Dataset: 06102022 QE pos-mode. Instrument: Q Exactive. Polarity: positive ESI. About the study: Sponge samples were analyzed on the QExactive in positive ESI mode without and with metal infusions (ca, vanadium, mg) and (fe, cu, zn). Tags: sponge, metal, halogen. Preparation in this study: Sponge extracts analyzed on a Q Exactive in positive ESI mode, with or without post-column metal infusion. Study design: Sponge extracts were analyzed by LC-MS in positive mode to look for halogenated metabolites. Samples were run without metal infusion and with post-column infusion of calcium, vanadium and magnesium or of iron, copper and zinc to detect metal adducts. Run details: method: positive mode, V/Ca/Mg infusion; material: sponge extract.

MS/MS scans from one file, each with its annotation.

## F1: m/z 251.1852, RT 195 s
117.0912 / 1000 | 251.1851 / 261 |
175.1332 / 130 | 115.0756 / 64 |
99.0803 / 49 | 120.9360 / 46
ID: Likely formula C12H26O5 ([M+H]+, ion C12H27O5+). Class: Organooxygen compounds.
Possible structures for C12H26O5 [M+H]+ (probability): CC(O)COCC(C)OC(C)COCC(C)O (29%); Tetrapropylene glycol, CC(O)COC(C)COC(C)COC(C)CO (18%); CC(O)COC(C)COCC(C)OCC(C)O (17%); 1-[2-[2-(2-hydroxypropoxy)propoxy]propoxy]propan-2-ol, CC(O)COCC(C)OCC(C)OCC(C)O (9%); 3-[3-[3-(3-hydroxypropoxy)propoxy]propoxy]propan-1-ol, OCCCOCCCOCCCOCCCO (9%); other (18%)
Peaks: 99.0803: C6H11O+; 115.0756: C6H11O2+; 117.0912: C6H13O2+; 175.1332: C9H19O3+ (loss of C3H8O2); 251.1851: C12H27O5+ (precursor)

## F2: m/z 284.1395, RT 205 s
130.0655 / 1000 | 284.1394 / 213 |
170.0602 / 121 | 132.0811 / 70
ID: Neutral formula C16H17N3O2 ([M+H]+); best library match cyclo(L-Trp-L-Pro), SMILES O=C1NC(Cc2c[nH]c3ccccc23)C(=O)N2CCCC12. Class: Organic acids and derivatives / Carboxylic acids and derivatives.
Peaks: 130.0655: C9H8N+ indolylmethyl (quinolinium); 132.0811: C9H10N+ (piece *Cc1c[nH]c2ccccc12); 170.0602: C11H8NO+; 284.1394: C16H18N3O2+ (precursor)

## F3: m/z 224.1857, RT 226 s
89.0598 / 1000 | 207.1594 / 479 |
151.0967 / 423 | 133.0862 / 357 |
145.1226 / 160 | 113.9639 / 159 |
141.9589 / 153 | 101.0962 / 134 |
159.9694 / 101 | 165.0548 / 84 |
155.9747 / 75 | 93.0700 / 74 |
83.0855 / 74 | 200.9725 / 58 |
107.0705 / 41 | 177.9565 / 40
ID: [M+NH4]+ of C10H22O4: Triethylene glycol monobutyl ether, CCCCOCCOCCOCCO. Class: Organooxygen compounds.
Possible structures for C10H22O4 [M+NH4]+ (probability): Triethylene glycol monobutyl ether, CCCCOCCOCCOCCO (99%); other (1%)
Peaks: 83.0855: C6H11+; 89.0598: C4H9O2+ (piece *CCOCCO); 93.0700: C7H9+; 101.0962: C6H13O+ (piece *CCOCCCC); 107.0705: C4H11O3+ (piece *OCCOCCO); 145.1226: C8H17O2+ (piece *CCOCCOCCCC); 151.0967: C6H15O4+ (piece *OCCOCCOCCO); 207.1594: C10H23O4+ (loss of NH3)

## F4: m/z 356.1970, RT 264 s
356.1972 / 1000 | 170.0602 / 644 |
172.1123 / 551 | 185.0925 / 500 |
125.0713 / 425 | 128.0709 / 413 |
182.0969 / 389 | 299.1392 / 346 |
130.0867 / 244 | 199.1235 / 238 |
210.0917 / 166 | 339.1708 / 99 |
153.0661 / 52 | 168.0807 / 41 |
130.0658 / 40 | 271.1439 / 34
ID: Likely formula C20H25N3O3 ([M+H]+, ion C20H26N3O3+). Class: Harmala alkaloids.
Possible structures for C20H25N3O3 [M+H]+ (probability): COC(=O)C1CCCN1C(=O)C1Cc2c([nH]c3ccccc23)C(C)(C)N1 (in silico) (16%); other (84%)
Peaks: 125.0713: C6H9N2O+; 128.0709: C6H10NO2+; 130.0658: C9H8N+; 130.0867: C6H12NO2+; 153.0661: C7H9N2O2+; 168.0807: C12H10N+; 170.0602: C11H8NO+; 172.1123: C12H14N+; 182.0969: C13H12N+; 185.0925: C8H13N2O3+; 199.1235: C13H15N2+; 210.0917: C14H12NO+; 271.1439: C16H19N2O2+ (loss of C4H7NO); 299.1392: C17H19N2O3+ (loss of C3H7N); 339.1708: C20H23N2O3+ (loss of NH3); 356.1972: C20H26N3O3+ (precursor)

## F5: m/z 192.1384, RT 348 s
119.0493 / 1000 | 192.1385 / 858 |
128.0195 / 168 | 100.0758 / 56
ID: Composition C12H18NO+; not identified further. Class: Benzene and substituted derivatives.
Peaks: 100.0758: C5H10NO+ (loss of C7H8); 119.0493: C8H7O+ (loss of C4H11N); 192.1385: C12H18NO+ (precursor)

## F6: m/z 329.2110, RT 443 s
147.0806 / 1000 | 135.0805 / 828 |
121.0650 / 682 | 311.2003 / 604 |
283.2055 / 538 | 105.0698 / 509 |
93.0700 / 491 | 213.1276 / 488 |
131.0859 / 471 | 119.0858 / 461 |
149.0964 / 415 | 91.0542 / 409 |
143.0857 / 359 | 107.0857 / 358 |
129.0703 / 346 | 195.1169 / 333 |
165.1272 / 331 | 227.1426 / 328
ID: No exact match. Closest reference: Carboprostacyclin, CCCCCC(O)C=CC1C(O)CC2CC(=CCCCC(=O)O)CC21 ([M+H-2H2O]+ 315.2319), shifted by +13.9793 (+O -H2). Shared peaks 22, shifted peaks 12. Ion formula C21H29O3+. The scaffold is a hypothesis.
Peaks: 91.0542: C7H7+; 93.0700: C7H9+; 105.0698: C8H9+; 107.0857: C8H11+; 119.0858: C9H11+; 121.0650: C8H9O+; 129.0703: C10H9+; 131.0859: C10H11+; 135.0805: C9H11O+; 143.0857: C11H11+; 147.0806: C10H11O+; 149.0964: C10H13O+; 165.1272: C11H17O+; 195.1169: C15H15+; 213.1276: C15H17O+; 227.1426: C16H19O+; 283.2055: C20H27O+ (loss of CH2O2); 311.2003: C21H27O2+ (loss of H2O)

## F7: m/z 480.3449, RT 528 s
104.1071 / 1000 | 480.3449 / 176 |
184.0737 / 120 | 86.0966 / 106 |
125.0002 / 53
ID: Composition C24H51NO6P+; not identified further. Class: Glycerophospholipids.
Peaks: 86.0966: C5H12N+; 104.1071: C5H14NO+; 125.0002: C2H6O4P+; 184.0737: C5H15NO4P+; 480.3449: C24H51NO6P+ (precursor)

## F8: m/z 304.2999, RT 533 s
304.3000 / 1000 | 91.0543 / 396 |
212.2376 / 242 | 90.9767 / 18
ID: Benzododecinium, CCCCCCCCCCCC[N+](C)(C)Cc1ccccc1 or a close isomer (C21H38N, [M]+). Class: Benzene and substituted derivatives.
Possible structures for C21H38N [M]+ (probability): Benzododecinium, CCCCCCCCCCCC[N+](C)(C)Cc1ccccc1 (97%); other (3%)
Peaks: 91.0543: C7H7+; 212.2376: C14H30N+ (loss of C7H8); 304.3000: C21H38N+ (precursor)

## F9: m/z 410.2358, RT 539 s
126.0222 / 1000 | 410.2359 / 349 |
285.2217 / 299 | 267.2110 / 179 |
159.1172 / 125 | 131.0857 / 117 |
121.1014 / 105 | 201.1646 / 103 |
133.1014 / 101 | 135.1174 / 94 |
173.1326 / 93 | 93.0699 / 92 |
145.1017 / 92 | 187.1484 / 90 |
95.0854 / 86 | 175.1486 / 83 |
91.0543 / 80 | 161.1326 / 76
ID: FA 20:5 amide of taurine, C22H35NO4S, [M+H]+ (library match). Compound class: N-acyl amide.
Peaks: 91.0543: C7H7+; 93.0699: C7H9+; 95.0854: C7H11+; 121.1014: C9H13+; 126.0222: C2H8NO3S+; 131.0857: C10H11+; 133.1014: C10H13+; 135.1174: C10H15+; 145.1017: C11H13+; 159.1172: C12H15+; 161.1326: C12H17+; 173.1326: C13H17+; 175.1486: C13H19+; 187.1484: C14H19+; 201.1646: C15H21+; 267.2110: C20H27+; 285.2217: C20H29O+; 410.2359: C22H36NO4S+ (precursor)

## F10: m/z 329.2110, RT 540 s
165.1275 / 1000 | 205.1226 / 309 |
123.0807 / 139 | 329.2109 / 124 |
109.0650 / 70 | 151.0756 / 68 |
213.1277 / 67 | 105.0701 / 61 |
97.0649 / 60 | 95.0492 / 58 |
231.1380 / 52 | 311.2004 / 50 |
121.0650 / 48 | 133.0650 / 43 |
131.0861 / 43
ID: Composition C21H29O3+; not identified further.
Peaks: 95.0492: C6H7O+; 97.0649: C6H9O+; 105.0701: C8H9+; 109.0650: C7H9O+; 121.0650: C8H9O+; 123.0807: C8H11O+; 131.0861: C10H11+; 133.0650: C9H9O+; 151.0756: C9H11O2+; 165.1275: C11H17O+; 205.1226: C13H17O2+; 213.1277: C15H17O+; 231.1380: C15H19O2+ (loss of C6H10O); 311.2004: C21H27O2+ (loss of H2O); 329.2109: C21H29O3+ (precursor)

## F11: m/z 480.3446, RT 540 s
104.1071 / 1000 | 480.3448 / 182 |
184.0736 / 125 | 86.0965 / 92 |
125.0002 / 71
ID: Composition C24H51NO6P+; not identified further. Class: Glycerophospholipids.
Peaks: 86.0965: C5H12N+; 104.1071: C5H14NO+; 125.0002: C2H6O4P+; 184.0736: C5H15NO4P+; 480.3448: C24H51NO6P+ (precursor)

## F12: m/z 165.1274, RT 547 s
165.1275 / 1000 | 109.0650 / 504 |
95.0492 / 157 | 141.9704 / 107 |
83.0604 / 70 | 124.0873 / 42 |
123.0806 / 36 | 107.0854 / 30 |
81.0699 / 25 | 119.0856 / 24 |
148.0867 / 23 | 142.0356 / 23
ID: Composition C11H17O+; not identified further.
Peaks: 81.0699: C6H9+ (loss of C5H8O); 95.0492: C6H7O+ (loss of C5H10); 107.0854: C8H11+ (loss of C3H6O); 109.0650: C7H9O+ (loss of C4H8); 119.0856: C9H11+ (loss of C2H6O); 123.0806: C8H11O+ (loss of C3H6); 165.1275: C11H17O+ (precursor)

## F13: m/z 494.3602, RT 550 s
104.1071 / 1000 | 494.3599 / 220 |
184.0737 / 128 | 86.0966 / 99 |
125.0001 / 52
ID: [M+H]+ of LPC O-17:1, C25H52NO6P.
Peaks: 86.0966: C5H12N+; 104.1071: C5H14NO+; 125.0001: C2H6O4P+; 184.0737: C5H15NO4P+; 494.3599: C25H53NO6P+ (precursor)

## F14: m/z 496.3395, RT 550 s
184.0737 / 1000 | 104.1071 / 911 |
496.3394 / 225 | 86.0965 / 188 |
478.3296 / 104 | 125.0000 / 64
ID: LPC 16:0, C24H50NO7P, [M+H]+; lysophosphatidylcholine by its class-specific fragments.
Peaks: 86.0965: C5H12N+; 104.1071: C5H14NO+; 125.0000: C2H6O4P+; 184.0737: C5H15NO4P+; 478.3296: C24H49NO6P+ (loss of H2O); 496.3394: C24H51NO7P+ (precursor)

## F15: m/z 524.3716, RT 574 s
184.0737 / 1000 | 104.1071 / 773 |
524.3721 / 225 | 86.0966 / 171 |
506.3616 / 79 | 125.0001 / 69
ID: LPC 18:0, C26H54NO7P, [M+H]+; lysophosphatidylcholine by its class-specific fragments.
Peaks: 86.0966: C5H12N+; 104.1071: C5H14NO+; 125.0001: C2H6O4P+; 184.0737: C5H15NO4P+; 506.3616: C26H53NO6P+ (loss of H2O); 524.3721: C26H55NO7P+ (precursor)

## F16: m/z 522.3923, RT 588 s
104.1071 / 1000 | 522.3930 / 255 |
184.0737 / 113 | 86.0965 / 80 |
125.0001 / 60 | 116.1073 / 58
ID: [M+H]+ of LPC O-19:1, C27H56NO6P.
Peaks: 86.0965: C5H12N+; 104.1071: C5H14NO+; 116.1073: C6H14NO+; 125.0001: C2H6O4P+; 184.0737: C5H15NO4P+; 522.3930: C27H57NO6P+ (precursor)

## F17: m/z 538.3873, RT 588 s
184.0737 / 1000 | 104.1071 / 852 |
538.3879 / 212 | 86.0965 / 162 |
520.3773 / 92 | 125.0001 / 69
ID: Lipid: LPC 19:0 (C27H56NO7P, [M+H]+).
Peaks: 86.0965: C5H12N+; 104.1071: C5H14NO+; 125.0001: C2H6O4P+; 184.0737: C5H15NO4P+; 520.3773: C27H55NO6P+ (loss of H2O); 538.3879: C27H57NO7P+ (precursor)

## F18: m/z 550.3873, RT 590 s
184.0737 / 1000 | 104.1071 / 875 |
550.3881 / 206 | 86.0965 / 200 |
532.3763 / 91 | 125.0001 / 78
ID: LPC 20:1, C28H56NO7P, [M+H]+; lysophosphatidylcholine by its class-specific fragments.
Peaks: 86.0965: C5H12N+; 104.1071: C5H14NO+; 125.0001: C2H6O4P+; 184.0737: C5H15NO4P+; 532.3763: C28H55NO6P+ (loss of H2O); 550.3881: C28H57NO7P+ (precursor)

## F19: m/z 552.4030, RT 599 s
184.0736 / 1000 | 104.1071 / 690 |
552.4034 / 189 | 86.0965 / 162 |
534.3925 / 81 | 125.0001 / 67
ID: [M+H]+ of LPC 20:0, C28H58NO7P (rule-based lipid annotation). Branching and the place of the chain on the backbone are not determined.
Peaks: 86.0965: C5H12N+; 104.1071: C5H14NO+; 125.0001: C2H6O4P+; 184.0736: C5H15NO4P+; 534.3925: C28H57NO6P+ (loss of H2O); 552.4034: C28H59NO7P+ (precursor)

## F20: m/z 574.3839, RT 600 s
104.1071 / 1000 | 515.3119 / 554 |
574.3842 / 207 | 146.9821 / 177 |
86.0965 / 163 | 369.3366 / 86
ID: Likely formula C28H58NO7P ([M+Na]+, ion C28H58NNaO7P+). Class: Glycerophospholipids.
Peaks: 86.0965: C5H12N+; 104.1071: C5H14NO+; 146.9821: C2H5NaO4P+; 369.3366: C23H45O3+; 515.3119: C25H49NaO7P+ (loss of C3H9N); 574.3842: C28H58NNaO7P+ (precursor)

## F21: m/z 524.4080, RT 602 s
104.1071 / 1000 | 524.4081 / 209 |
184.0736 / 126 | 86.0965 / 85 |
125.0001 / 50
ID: Composition C27H59NO6P+; not identified further. Class: Glycerophospholipids.
Peaks: 86.0965: C5H12N+; 104.1071: C5H14NO+; 125.0001: C2H6O4P+; 184.0736: C5H15NO4P+; 524.4081: C27H59NO6P+ (precursor)

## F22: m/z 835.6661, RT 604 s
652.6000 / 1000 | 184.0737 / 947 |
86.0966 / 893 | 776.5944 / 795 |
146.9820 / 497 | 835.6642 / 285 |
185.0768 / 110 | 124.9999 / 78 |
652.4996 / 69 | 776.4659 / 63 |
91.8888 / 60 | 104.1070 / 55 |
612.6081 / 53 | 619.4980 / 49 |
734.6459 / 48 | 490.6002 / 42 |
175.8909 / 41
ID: Composition C47H93N2NaO6P+; not identified further. Class: Sphingolipids.
Peaks: 86.0966: C5H12N+; 104.1070: C5H14NO+; 146.9820: C2H5NaO4P+; 612.6081: C42H78NO+; 652.6000: C42H79NNaO2+; 776.5944: C44H84NNaO6P+ (loss of C3H9N); 835.6642: C47H93N2NaO6P+ (precursor)

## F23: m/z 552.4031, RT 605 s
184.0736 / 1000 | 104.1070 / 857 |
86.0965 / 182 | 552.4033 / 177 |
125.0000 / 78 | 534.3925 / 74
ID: Lipid: LPC 20:0 (C28H58NO7P, [M+H]+). The spectrum gives chain length, not branching or attachment site.
Peaks: 86.0965: C5H12N+; 104.1070: C5H14NO+; 125.0000: C2H6O4P+; 184.0736: C5H15NO4P+; 534.3925: C28H57NO6P+ (loss of H2O); 552.4033: C28H59NO7P+ (precursor)

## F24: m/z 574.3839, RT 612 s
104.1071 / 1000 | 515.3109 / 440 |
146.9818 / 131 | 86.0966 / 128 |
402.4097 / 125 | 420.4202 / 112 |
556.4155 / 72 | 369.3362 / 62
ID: Likely formula C28H58NO7P ([M+Na]+, ion C28H58NNaO7P+). Class: Glycerophospholipids.
Peaks: 86.0966: C5H12N+; 104.1071: C5H14NO+; 146.9818: C2H5NaO4P+; 369.3362: C23H45O3+; 515.3109: C25H49NaO7P+ (loss of C3H9N)

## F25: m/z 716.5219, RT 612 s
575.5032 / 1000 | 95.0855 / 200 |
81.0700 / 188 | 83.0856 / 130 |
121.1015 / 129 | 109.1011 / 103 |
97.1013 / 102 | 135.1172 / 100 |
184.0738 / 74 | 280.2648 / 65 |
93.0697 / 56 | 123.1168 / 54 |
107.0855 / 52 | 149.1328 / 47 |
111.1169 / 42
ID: Composition C39H75NO8P+; not identified further. Class: Glycerophospholipids.
Peaks: 81.0700: C6H9+; 83.0856: C6H11+; 93.0697: C7H9+; 95.0855: C7H11+; 97.1013: C7H13+; 107.0855: C8H11+; 109.1011: C8H13+; 111.1169: C8H15+; 121.1015: C9H13+; 123.1168: C9H15+; 135.1172: C10H15+; 149.1328: C11H17+; 184.0738: C5H15NO4P+; 280.2648: C18H34NO+; 575.5032: C37H67O4+

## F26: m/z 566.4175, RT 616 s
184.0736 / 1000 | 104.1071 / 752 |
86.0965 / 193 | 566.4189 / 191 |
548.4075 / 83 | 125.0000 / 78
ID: Fragments are those of a lysophosphatidylcholine. Mass fits LPC 21:0, C29H60NO7P, as [M+H]+.
Peaks: 86.0965: C5H12N+; 104.1071: C5H14NO+; 125.0000: C2H6O4P+; 184.0736: C5H15NO4P+; 548.4075: C29H59NO6P+ (loss of H2O); 566.4189: C29H61NO7P+ (precursor)

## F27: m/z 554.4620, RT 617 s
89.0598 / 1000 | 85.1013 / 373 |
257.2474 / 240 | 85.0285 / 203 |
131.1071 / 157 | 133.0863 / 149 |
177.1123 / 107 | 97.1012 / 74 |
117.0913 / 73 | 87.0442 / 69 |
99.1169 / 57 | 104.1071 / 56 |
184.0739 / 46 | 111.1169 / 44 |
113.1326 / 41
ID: Composition C29H64NO8+; not identified further. Class: Organooxygen compounds.
Peaks: 85.0285: C4H5O2+; 85.1013: C6H13+; 87.0442: C4H7O2+; 97.1012: C7H13+; 99.1169: C7H15+; 111.1169: C8H15+; 113.1326: C8H17+; 117.0913: C6H13O2+; 131.1071: C7H15O2+; 257.2474: C16H33O2+

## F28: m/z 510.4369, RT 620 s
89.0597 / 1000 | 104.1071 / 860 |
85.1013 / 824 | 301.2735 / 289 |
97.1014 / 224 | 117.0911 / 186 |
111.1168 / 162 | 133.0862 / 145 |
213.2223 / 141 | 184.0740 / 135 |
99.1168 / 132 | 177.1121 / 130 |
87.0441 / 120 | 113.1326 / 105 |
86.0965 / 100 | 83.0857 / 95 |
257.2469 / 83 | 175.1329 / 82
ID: Composition C27H60NO7+; not identified further. Class: Organooxygen compounds.
Peaks: 83.0857: C6H11+; 85.1013: C6H13+; 87.0441: C4H7O2+; 97.1014: C7H13+; 99.1168: C7H15+; 111.1168: C8H15+; 113.1326: C8H17+; 117.0911: C6H13O2+; 175.1329: C9H19O3+; 213.2223: C14H29O+

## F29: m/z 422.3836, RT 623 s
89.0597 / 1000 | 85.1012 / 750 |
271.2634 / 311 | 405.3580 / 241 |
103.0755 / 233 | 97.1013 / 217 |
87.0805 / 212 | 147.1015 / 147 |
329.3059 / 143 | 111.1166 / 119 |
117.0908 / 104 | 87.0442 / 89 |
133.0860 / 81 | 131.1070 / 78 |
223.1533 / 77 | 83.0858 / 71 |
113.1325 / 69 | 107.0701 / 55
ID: Likely formula C23H48O5 ([M+NH4]+, ion C23H52NO5+). Class: Organooxygen compounds.
Possible structures for C23H48O5 [M+NH4]+ (probability): CCCCCCCCCCCCOCCOCC(C)OCC(C)OCC(C)O (in silico) (17%); other (83%)
Peaks: 83.0858: C6H11+; 85.1012: C6H13+; 87.0442: C4H7O2+; 87.0805: C5H11O+; 97.1013: C7H13+; 103.0755: C5H11O2+; 107.0701: C4H11O3+; 111.1166: C8H15+; 113.1325: C8H17+; 117.0908: C6H13O2+; 131.1070: C7H15O2+; 147.1015: C7H15O3+; 329.3059: C20H41O3+ (loss of C3H11NO2); 405.3580: C23H49O5+ (loss of NH3)
